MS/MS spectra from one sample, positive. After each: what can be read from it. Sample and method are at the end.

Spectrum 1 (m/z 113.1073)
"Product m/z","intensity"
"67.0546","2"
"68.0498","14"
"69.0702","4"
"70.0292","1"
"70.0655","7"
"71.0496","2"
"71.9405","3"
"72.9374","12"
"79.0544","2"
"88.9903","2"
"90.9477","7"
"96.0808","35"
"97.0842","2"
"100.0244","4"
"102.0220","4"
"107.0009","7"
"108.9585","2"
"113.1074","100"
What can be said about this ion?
Likely formula C6H12N2 ([M+H]+, ion C6H13N2+). Estimated probability 0.98. Retention 26 s.
Fragment ions: 67.0546 C5H7+ loss of CH6N2; 68.0498 C4H6N+ loss of C2H7N; 69.0702 C5H9+ loss of CH4N2; 70.0655 C4H8N+ loss of C2H5N; 96.0808 C6H10N+ loss of NH3; 113.1074 precursor

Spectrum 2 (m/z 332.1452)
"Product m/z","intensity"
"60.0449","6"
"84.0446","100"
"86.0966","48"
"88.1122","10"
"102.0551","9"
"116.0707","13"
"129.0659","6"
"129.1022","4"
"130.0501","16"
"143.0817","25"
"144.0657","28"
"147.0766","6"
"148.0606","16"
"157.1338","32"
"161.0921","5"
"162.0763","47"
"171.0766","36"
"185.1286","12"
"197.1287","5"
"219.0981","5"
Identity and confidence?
Likely formula C13H21N3O7 ([M+H]+, ion C13H22N3O7+). Estimated probability 1.00. Retention 30 s.
Fragment ions: 60.0449 C2H6NO+; 84.0446 C4H6NO+; 86.0966 C5H12N+; 88.1122 C5H14N+; 102.0551 C4H8NO2+; 116.0707 C5H10NO2+; 129.0659 C5H9N2O2+; 129.1022 C6H13N2O+; 130.0501 C5H8NO3+; 143.0817 C6H11N2O2+ loss of C7H11NO5; 144.0657 C6H10NO3+ loss of C7H12N2O4; 147.0766 C5H11N2O3+ loss of C8H11NO4; 148.0606 C5H10NO4+ loss of C8H12N2O3; 157.1338 C8H17N2O+ loss of C5H5NO6; 161.0921 C6H13N2O3+ loss of C7H9NO4; 162.0763 C6H12NO4+ loss of C7H10N2O3; 171.0766 C7H11N2O3+ loss of C6H11NO4; 185.1286 C9H17N2O2+ loss of C4H5NO5; 197.1287 C10H17N2O2+ loss of C3H5NO5; 219.0981 C8H15N2O5+ loss of C5H7NO2

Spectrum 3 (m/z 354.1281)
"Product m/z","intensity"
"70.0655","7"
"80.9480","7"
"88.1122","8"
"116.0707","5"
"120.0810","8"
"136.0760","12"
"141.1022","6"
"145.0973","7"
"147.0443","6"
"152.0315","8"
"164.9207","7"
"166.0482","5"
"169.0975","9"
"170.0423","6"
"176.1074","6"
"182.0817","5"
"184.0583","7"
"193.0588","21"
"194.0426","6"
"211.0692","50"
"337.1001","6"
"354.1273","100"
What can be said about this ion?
Likely formula C13H21N3O7 ([M+Na]+, ion C13H21N3NaO7+). This ion alone may not settle the call. Estimated probability 0.92. Retention 30 s.
Fragment ions: 70.0655 C4H8N+; 88.1122 C5H14N+; 116.0707 C5H10NO2+; 120.0810 C8H10N+; 136.0760 C8H10NO+; 141.1022 C7H13N2O+; 145.0973 C6H13N2O2+; 147.0443 C9H7O2+; 166.0482 C6H9NNaO3+ loss of C7H12N2O4; 169.0975 C8H13N2O2+ loss of C5H8NNaO5; 170.0423 C5H9NNaO4+ loss of C8H12N2O3; 176.1074 C11H14NO+ loss of C2H7N2NaO6; 182.0817 C9H12NO3+ loss of C4H9N2NaO4; 184.0583 C6H11NNaO4+ loss of C7H10N2O3; 193.0588 C7H10N2NaO3+ loss of C6H11NO4; 194.0426 C7H9NNaO4+ loss of C6H12N2O3; 211.0692 C7H12N2NaO4+ loss of C6H9NO3; 337.1001 C13H18N2NaO7+ loss of NH3; 354.1273 precursor

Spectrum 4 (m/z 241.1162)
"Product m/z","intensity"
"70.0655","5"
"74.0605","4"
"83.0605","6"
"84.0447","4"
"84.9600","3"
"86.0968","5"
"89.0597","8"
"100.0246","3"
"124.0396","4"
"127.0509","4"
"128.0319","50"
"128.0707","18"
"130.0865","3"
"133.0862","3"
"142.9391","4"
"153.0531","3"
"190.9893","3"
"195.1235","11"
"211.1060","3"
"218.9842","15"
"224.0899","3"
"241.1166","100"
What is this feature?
Likely formula C9H18N2O4 ([M+Na]+, ion C9H18N2NaO4+). Estimated probability 0.97. Retention 32 s.
Fragment ions: 70.0655 C4H8N+ loss of C5H10NNaO4; 74.0605 C3H8NO+ loss of C6H10NNaO3; 83.0605 C4H7N2+ loss of C5H11NaO4; 84.0447 C4H6NO+ loss of C5H12NNaO3; 86.0968 C5H12N+ loss of C4H6NNaO4; 89.0597 C4H9O2+ loss of C5H9N2NaO2; 124.0396 C6H6NO2+ loss of C3H12NNaO2; 128.0319 C3H7NNaO3+ loss of C6H11NO; 128.0707 C6H10NO2+ loss of C3H8NNaO2; 130.0865 C6H12NO2+ loss of C3H6NNaO2; 133.0862 C6H13O3+ loss of C3H5N2NaO; 153.0531 C6H10NaO3+ loss of C3H8N2O; 211.1060 C8H16N2NaO3+ loss of CH2O; 224.0899 C9H15NNaO4+ loss of NH3; 241.1166 precursor

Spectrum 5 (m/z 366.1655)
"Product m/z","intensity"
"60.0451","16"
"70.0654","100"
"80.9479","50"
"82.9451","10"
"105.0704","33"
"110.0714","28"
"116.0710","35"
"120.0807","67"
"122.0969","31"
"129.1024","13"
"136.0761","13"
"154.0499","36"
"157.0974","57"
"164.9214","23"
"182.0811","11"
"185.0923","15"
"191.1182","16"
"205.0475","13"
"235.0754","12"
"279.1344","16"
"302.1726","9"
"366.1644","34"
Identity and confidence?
Likely formula C17H23N3O6 ([M+H]+, ion C17H24N3O6+). Estimated probability 0.98. Retention 40 s.
Fragment ions: 60.0451 C2H6NO+; 70.0654 C4H8N+; 105.0704 C8H9+; 110.0714 C5H8N3+; 116.0710 C5H10NO2+; 120.0807 C8H10N+; 122.0969 C8H12N+; 129.1024 C6H13N2O+; 136.0761 C8H10NO+; 154.0499 C7H8NO3+; 157.0974 C7H13N2O2+; 182.0811 C9H12NO3+ loss of C8H12N2O3; 185.0923 C8H13N2O3+ loss of C9H11NO3; 191.1182 C11H15N2O+ loss of C6H9NO5; 205.0475 C9H7N3O3+•; 235.0754 C16H11O2+ loss of CH13N3O4; 279.1344 C14H19N2O4+ loss of C3H5NO2; 366.1644 precursor

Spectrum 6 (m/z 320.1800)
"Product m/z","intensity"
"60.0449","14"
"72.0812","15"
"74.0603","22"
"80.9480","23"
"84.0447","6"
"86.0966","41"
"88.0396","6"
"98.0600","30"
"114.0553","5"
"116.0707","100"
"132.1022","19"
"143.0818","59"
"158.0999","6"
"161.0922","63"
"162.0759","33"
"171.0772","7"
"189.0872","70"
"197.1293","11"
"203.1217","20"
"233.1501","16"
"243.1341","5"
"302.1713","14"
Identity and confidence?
Likely formula C13H25N3O6 ([M+H]+, ion C13H26N3O6+). Estimated probability 0.96. Retention 42 s.
Fragment ions: 60.0449 C2H6NO+; 72.0812 C4H10N+; 74.0603 C3H8NO+; 84.0447 C4H6NO+; 86.0966 C5H12N+; 88.0396 C3H6NO2+; 98.0600 C5H8NO+; 114.0553 C5H8NO2+; 116.0707 C5H10NO2+; 132.1022 C6H14NO2+ loss of C7H12N2O4; 143.0818 C6H11N2O2+ loss of C7H15NO4; 161.0922 C6H13N2O3+ loss of C7H13NO3; 162.0759 C6H12NO4+ loss of C7H14N2O2; 171.0772 C7H11N2O3+ loss of C6H15NO3; 189.0872 C7H13N2O4+ loss of C6H13NO2; 197.1293 C10H17N2O2+ loss of C3H9NO4; 233.1501 C10H21N2O4+ loss of C3H5NO2; 243.1341 C11H19N2O4+ loss of C2H7NO2; 302.1713 C13H24N3O5+ loss of H2O
Candidates for C13H25N3O6 [M+H]+, with the chance of each: Ser-Thr-Ile, CCC(C)C(NC(=O)C(NC(=O)C(N)CO)C(C)O)C(=O)O 10%; Ser-Thr-Leu, CC(C)CC(NC(=O)C(NC(=O)C(N)CO)C(C)O)C(=O)O 10%; none of these 80%

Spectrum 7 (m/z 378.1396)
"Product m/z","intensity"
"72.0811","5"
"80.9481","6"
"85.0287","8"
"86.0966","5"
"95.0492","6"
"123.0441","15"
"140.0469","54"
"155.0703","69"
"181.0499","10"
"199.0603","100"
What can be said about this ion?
Ion formula C15H24NO10+; adduct and structure open. Estimated probability 1.00. Retention 59 s.
Fragment ions: 85.0287 C4H5O2+; 95.0492 C6H7O+; 123.0441 C7H7O2+; 140.0469 C7H8O3+•; 155.0703 C8H11O3+; 181.0499 C9H9O4+ loss of C6H15NO6; 199.0603 C9H11O5+ loss of C6H13NO5

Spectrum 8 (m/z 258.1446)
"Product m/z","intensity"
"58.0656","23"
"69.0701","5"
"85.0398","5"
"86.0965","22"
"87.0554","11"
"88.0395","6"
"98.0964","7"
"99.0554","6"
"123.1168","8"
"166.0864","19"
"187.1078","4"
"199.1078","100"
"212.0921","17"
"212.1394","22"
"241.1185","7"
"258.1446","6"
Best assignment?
Likely formula C11H19N3O4 ([M+H]+, ion C11H20N3O4+). Likely class: Carboxylic acids and derivatives. Estimated probability 0.84. Retention 60 s.
Fragment ions: 58.0656 C3H8N+; 69.0701 C5H9+ loss of C6H11N3O4; 85.0398 C3H5N2O+ loss of C8H15NO3; 86.0965 C5H12N+ loss of C6H8N2O4; 87.0554 C3H7N2O+ loss of C8H13NO3; 88.0395 C3H6NO2+ loss of C8H14N2O2; 98.0964 C6H12N+ loss of C5H8N2O4; 99.0554 C4H7N2O+ loss of C7H13NO3; 123.1168 C9H15+ loss of C2H5N3O4; 166.0864 C9H12NO2+ loss of C2H8N2O2; 187.1078 C8H15N2O3+ loss of C3H5NO; 199.1078 C9H15N2O3+ loss of C2H5NO; 212.0921 C10H14NO4+ loss of CH6N2; 212.1394 C10H18N3O2+ loss of CH2O2; 241.1185 C11H17N2O4+ loss of NH3; 258.1446 precursor

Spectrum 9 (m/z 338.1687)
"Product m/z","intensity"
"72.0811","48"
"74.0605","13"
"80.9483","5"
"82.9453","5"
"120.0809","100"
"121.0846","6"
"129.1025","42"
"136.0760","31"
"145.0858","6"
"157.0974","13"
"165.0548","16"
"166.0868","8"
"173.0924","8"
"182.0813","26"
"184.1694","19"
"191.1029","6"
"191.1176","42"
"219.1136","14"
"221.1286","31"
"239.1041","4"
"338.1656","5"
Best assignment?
Likely formula C16H23N3O5 ([M+H]+, ion C16H24N3O5+). Estimated probability 0.98. Retention 64 s.
Fragment ions: 72.0811 C4H10N+; 74.0605 C3H8NO+; 120.0809 C8H10N+; 129.1025 C6H13N2O+; 136.0760 C8H10NO+; 145.0858 C7H13O3+ loss of C9H11N3O2; 157.0974 C7H13N2O2+ loss of C9H11NO3; 165.0548 C9H9O3+ loss of C7H15N3O2; 166.0868 C9H12NO2+ loss of C7H12N2O3; 173.0924 C7H13N2O3+ loss of C9H11NO2; 182.0813 C9H12NO3+ loss of C7H12N2O2; 191.1029 C7H15N2O4+ loss of C9H9NO; 191.1176 C11H15N2O+ loss of C5H9NO4; 219.1136 C12H15N2O2+ loss of C4H9NO3; 221.1286 C12H17N2O2+ loss of C4H7NO3; 239.1041 C11H15N2O4+ loss of C5H9NO
Candidates for C16H23N3O5 [M+H]+, with the chance of each: Gly-Val-Tyr, CC(C)C(NC(=O)CN)C(=O)NC(Cc1ccc(O)cc1)C(=O)O 8%; Val-Gly-Tyr, CC(C)C(N)C(=O)NCC(=O)NC(Cc1ccc(O)cc1)C(=O)O 6%; none of these 86%

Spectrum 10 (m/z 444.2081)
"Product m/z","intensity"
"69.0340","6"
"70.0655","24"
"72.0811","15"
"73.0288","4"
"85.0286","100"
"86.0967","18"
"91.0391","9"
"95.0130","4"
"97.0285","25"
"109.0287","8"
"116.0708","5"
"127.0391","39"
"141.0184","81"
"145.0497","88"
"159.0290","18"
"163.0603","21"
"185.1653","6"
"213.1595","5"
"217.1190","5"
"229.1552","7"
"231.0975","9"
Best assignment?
Ion formula C17H34NO12+; adduct and structure open. Likely class: Fatty Acyls. Estimated probability 1.00. Retention 90 s.
Fragment ions: 69.0340 C4H5O+; 73.0288 C3H5O2+; 85.0286 C4H5O2+; 91.0391 C3H7O3+; 95.0130 C5H3O2+; 97.0285 C5H5O2+; 109.0287 C6H5O2+; 127.0391 C6H7O3+; 141.0184 C6H5O4+; 145.0497 C6H9O4+; 159.0290 C6H7O5+; 163.0603 C6H11O5+

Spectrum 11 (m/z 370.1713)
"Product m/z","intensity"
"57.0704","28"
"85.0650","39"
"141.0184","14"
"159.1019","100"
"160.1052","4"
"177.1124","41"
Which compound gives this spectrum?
Likely formula C14H24O10 ([M+NH4]+, ion C14H28NO10+). Estimated probability 0.99. Retention 106 s.
Fragment ions: 57.0704 C4H9+; 85.0650 C5H9O+; 141.0184 C6H5O4+; 159.1019 C8H15O3+; 177.1124 C8H17O4+ loss of C6H11NO6

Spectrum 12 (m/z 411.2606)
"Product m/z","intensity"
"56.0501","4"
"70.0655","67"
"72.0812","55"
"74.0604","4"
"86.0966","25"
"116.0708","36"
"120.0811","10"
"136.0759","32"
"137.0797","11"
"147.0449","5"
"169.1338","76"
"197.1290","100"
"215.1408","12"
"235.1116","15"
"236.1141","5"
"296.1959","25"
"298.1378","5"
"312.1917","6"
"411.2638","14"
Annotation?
Likely formula C20H34N4O5 ([M+H]+, ion C20H35N4O5+). Estimated probability 0.96. Retention 108 s.
Fragment ions: 56.0501 C3H6N+; 70.0655 C4H8N+; 72.0812 C4H10N+; 74.0604 C3H8NO+; 86.0966 C5H12N+; 116.0708 C5H10NO2+; 120.0811 C8H10N+; 136.0759 C8H10NO+; 147.0449 C9H7O2+; 169.1338 C9H17N2O+; 197.1290 C10H17N2O2+; 215.1408 C13H17N3+•; 235.1116 C17H15O+ loss of C3H20N4O4; 296.1959 C15H26N3O3+ loss of C5H9NO2; 312.1917 C15H26N3O4+ loss of C5H9NO; 411.2638 precursor
Candidates for C20H34N4O5 [M+H]+, with the chance of each: CC(C)C(N)C(=O)N1CCCC1C(=O)NC(C(=O)N1CCCC1C(=O)O)C(C)C (in silico) 21%; Pro-Val-Val-Pro, CC(C)C(NC(=O)C1CCCN1)C(=O)NC(C(=O)N1CCCC1C(=O)O)C(C)C 4%; none of these 75%

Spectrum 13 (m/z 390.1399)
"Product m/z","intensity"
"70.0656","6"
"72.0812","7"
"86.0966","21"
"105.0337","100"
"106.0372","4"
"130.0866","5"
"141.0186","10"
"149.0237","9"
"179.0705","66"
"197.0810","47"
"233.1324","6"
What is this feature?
Ion formula C16H24NO10+; adduct and structure open. Likely class: Organooxygen compounds. Estimated probability 1.00. Retention 115 s.
Fragment ions: 105.0337 C7H5O+; 141.0186 C6H5O4+; 149.0237 C8H5O3+; 179.0705 C10H11O3+; 197.0810 C10H13O4+ loss of C6H11NO6

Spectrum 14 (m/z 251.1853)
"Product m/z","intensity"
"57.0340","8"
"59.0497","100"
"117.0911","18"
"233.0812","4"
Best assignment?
Likely formula C12H26O5 ([M+H]+, ion C12H27O5+). Estimated probability 0.97. Retention 130 s.
Fragment ions: 57.0340 C3H5O+ loss of C9H22O4; 59.0497 C3H7O+ loss of C9H20O4; 117.0911 C6H13O2+ loss of C6H14O3
Candidates for C12H26O5 [M+H]+, with the chance of each: Tetrapropylene glycol, CC(O)COC(C)COC(C)COC(C)CO 48%; CC(O)COCC(C)OC(C)COCC(C)O 5%; 1-[2-[2-(2-hydroxypropoxy)propoxy]propoxy]propan-2-ol, CC(O)COCC(C)OCC(C)OCC(C)O 4%; CC(O)COC(C)COCC(C)OCC(C)O 4%; none of these 39%

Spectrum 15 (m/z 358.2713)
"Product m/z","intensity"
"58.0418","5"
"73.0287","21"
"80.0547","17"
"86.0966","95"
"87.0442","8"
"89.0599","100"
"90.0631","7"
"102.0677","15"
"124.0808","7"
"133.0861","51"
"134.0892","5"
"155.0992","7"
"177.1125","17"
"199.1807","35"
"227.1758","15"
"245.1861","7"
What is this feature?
Likely formula C18H35N3O4 ([M+H]+, ion C18H36N3O4+). Estimated probability 0.97. Retention 133 s.
Fragment ions: 73.0287 C3H5O2+; 86.0966 C5H12N+; 87.0442 C4H7O2+; 199.1807 C11H23N2O+ loss of C7H13NO3; 227.1758 C12H23N2O2+ loss of C6H13NO2; 245.1861 C12H25N2O3+ loss of C6H11NO

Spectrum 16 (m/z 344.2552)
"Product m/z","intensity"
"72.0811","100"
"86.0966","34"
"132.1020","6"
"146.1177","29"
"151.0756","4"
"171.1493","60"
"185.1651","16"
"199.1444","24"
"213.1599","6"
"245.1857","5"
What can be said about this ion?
Likely formula C17H33N3O4 ([M+H]+, ion C17H34N3O4+). Estimated probability 1.00. Retention 139 s.
Fragment ions: 72.0811 C4H10N+; 86.0966 C5H12N+; 132.1020 C6H14NO2+; 146.1177 C7H16NO2+ loss of C10H18N2O2; 151.0756 C9H11O2+ loss of C8H23N3O2; 171.1493 C9H19N2O+ loss of C8H15NO3; 185.1651 C10H21N2O+ loss of C7H13NO3; 199.1444 C10H19N2O2+ loss of C7H15NO2; 213.1599 C11H21N2O2+ loss of C6H13NO2; 245.1857 C12H25N2O3+ loss of C5H9NO
Candidates for C17H33N3O4 [M+H]+, with the chance of each: CCC(C)C(NC(=O)C(NC(=O)C(N)C(C)C)C(C)C)C(=O)OC (in silico) 10%; none of these 90%

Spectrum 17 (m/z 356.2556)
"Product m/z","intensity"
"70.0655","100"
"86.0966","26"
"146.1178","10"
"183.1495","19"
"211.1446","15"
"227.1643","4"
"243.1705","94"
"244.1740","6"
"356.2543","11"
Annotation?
Level 3: related to the [M+H]+ ion of diprotin A, CCC(C)C(N)C(=O)N1CCCC1C(=O)NC(C(=O)O)C(C)CC, with +CH2 (+14.0157 Da). So [M+H]+ of C18H33N3O4. Reads as one more CH2 (methylated form or homolog). Retention 142 s.
Fragment ions: 70.0655 C4H8N+; 86.0966 C5H12N+; 146.1178 C7H16NO2+; 183.1495 C10H19N2O+ loss of C8H15NO3; 211.1446 C11H19N2O2+ loss of C7H15NO2; 243.1705 C12H23N2O3+ loss of C6H11NO; 356.2543 precursor

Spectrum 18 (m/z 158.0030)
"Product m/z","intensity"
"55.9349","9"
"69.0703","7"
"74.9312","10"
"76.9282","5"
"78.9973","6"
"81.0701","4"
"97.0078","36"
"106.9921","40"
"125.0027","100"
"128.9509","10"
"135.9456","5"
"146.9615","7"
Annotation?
Unknown. Retention 143 s.

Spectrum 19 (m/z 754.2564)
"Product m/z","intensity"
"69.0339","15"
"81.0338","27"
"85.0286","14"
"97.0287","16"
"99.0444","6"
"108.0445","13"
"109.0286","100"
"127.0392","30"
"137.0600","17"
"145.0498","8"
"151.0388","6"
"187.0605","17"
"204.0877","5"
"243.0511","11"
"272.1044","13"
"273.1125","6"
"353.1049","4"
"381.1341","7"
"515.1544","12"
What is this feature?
Likely formula C34H40O18 ([M+NH4]+, ion C34H44NO18+). Estimated probability 0.94. Retention 145 s.
Fragment ions: 69.0339 C4H5O+; 81.0338 C5H5O+; 85.0286 C4H5O2+; 97.0287 C5H5O2+; 99.0444 C5H7O2+; 109.0286 C6H5O2+; 127.0392 C6H7O3+; 137.0600 C8H9O2+; 145.0498 C6H9O4+; 151.0388 C8H7O3+; 187.0605 C8H11O5+; 204.0877 C8H14NO5+; 243.0511 C10H11O7+; 272.1044 C16H16O4+•; 273.1125 C16H17O4+; 381.1341 C22H21O6+; 515.1544 C26H27O11+

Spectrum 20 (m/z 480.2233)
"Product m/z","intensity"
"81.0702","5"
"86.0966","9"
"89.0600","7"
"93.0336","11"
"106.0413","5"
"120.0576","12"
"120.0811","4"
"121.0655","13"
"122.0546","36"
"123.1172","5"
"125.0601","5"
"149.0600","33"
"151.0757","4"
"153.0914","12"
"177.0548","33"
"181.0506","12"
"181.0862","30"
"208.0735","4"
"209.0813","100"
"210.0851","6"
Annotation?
Likely formula C24H30O9 ([M+NH4]+, ion C24H34NO9+). Estimated probability 0.92. Retention 150 s.
Fragment ions: 81.0702 C6H9+; 89.0600 C4H9O2+; 93.0336 C6H5O+; 120.0576 C8H8O+•; 121.0655 C8H9O+; 123.1172 C9H15+; 125.0601 C7H9O2+; 149.0600 C9H9O2+; 151.0757 C9H11O2+; 153.0914 C9H13O2+; 177.0548 C10H9O3+; 181.0506 C9H9O4+; 181.0862 C10H13O3+; 209.0813 C11H13O4+

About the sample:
Source given for the study: environmental samples
Mass spectrometer: Q Exactive
Preparation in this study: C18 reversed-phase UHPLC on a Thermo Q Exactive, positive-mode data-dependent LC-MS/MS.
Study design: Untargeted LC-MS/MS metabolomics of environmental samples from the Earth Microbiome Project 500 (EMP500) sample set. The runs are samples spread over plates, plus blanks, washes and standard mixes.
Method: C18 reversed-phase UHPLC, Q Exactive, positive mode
Project: EMP 500 Metabolomics
MassIVE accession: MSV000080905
